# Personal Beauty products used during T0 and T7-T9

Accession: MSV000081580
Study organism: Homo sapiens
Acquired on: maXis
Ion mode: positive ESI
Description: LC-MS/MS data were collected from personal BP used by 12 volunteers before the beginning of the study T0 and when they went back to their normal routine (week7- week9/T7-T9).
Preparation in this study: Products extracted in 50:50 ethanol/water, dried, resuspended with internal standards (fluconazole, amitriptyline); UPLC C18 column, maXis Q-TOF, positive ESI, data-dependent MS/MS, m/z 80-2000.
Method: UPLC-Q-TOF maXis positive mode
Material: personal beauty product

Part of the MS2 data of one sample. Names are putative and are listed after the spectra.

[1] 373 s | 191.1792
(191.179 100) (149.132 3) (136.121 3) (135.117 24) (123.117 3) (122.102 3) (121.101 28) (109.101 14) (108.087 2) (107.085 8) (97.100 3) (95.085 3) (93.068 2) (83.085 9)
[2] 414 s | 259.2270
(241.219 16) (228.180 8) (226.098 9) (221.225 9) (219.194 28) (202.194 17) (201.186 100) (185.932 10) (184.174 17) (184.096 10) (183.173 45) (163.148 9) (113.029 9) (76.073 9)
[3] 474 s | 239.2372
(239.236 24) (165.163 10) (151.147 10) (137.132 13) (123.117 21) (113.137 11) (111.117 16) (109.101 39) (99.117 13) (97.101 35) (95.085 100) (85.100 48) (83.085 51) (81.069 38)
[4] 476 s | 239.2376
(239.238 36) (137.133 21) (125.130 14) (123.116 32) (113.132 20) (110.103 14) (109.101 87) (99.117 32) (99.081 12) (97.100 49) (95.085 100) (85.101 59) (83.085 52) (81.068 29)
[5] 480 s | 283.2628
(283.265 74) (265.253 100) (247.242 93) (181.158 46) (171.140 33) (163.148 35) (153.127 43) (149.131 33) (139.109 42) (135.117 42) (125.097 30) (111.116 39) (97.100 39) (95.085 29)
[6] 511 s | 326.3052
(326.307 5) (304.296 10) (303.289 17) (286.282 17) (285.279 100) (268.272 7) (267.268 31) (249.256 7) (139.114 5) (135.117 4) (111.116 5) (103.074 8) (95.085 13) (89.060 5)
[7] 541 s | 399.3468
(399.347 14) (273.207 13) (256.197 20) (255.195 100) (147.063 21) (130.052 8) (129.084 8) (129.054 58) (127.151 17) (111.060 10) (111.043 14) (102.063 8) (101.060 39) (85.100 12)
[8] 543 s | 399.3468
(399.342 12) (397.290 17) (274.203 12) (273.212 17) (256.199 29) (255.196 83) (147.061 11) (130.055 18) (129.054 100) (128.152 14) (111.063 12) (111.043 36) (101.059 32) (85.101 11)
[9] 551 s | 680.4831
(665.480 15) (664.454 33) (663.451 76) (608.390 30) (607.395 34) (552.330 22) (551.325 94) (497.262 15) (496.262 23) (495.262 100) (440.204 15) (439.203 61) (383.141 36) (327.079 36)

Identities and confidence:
1 (191.1792): Composition C14H23+; not identified further.
2 (259.2270): Composition C15H31O3+; not identified further.
Possible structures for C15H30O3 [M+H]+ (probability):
2-hydroxypropyl dodecanoate, CCCCCCCCCCCC(=O)OCC(C)O: 10%
1-hydroxypropyl dodecanoate, CCCCCCCCCCCC(=O)OC(O)CC: 6%
1-hydroxypropan-2-yl dodecanoate, CCCCCCCCCCCC(=O)OC(C)CO: 5%
other: 79%
3 (239.2372): Composition C16H31O+; not identified further.
4 (239.2376): Composition C16H31O+; not identified further.
5 (283.2628): Composition C18H35O2+; not identified further. Likely class: Fatty Acyls.
6 (326.3052): Composition C20H40NO2+; not identified further.
7 (399.3468): Composition C24H47O4+; not identified further. Likely class: Fatty Acyls.
Possible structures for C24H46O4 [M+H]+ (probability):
bis(7-methyloctyl) hexanedioate, CC(C)CCCCCCOC(=O)CCCCC(=O)OCCCCCCC(C)C: 8%
bis(2-methyloctan-2-yl) hexanedioate, CCCCCCC(C)(C)OC(=O)CCCCC(=O)OC(C)(C)CCCCCC: 5%
bis(2,2-dimethylheptyl) hexanedioate, CCCCCC(C)(C)COC(=O)CCCCC(=O)OCC(C)(C)CCCCC: 4%
bis(3,5,5-trimethylhexyl) hexanedioate, CC(CCOC(=O)CCCCC(=O)OCCC(C)CC(C)(C)C)CC(C)(C)C: 3%
other: 80%
8 (399.3468): Composition C24H47O4+; not identified further.
9 (680.4831): Composition C42H67NO4P+; not identified further.
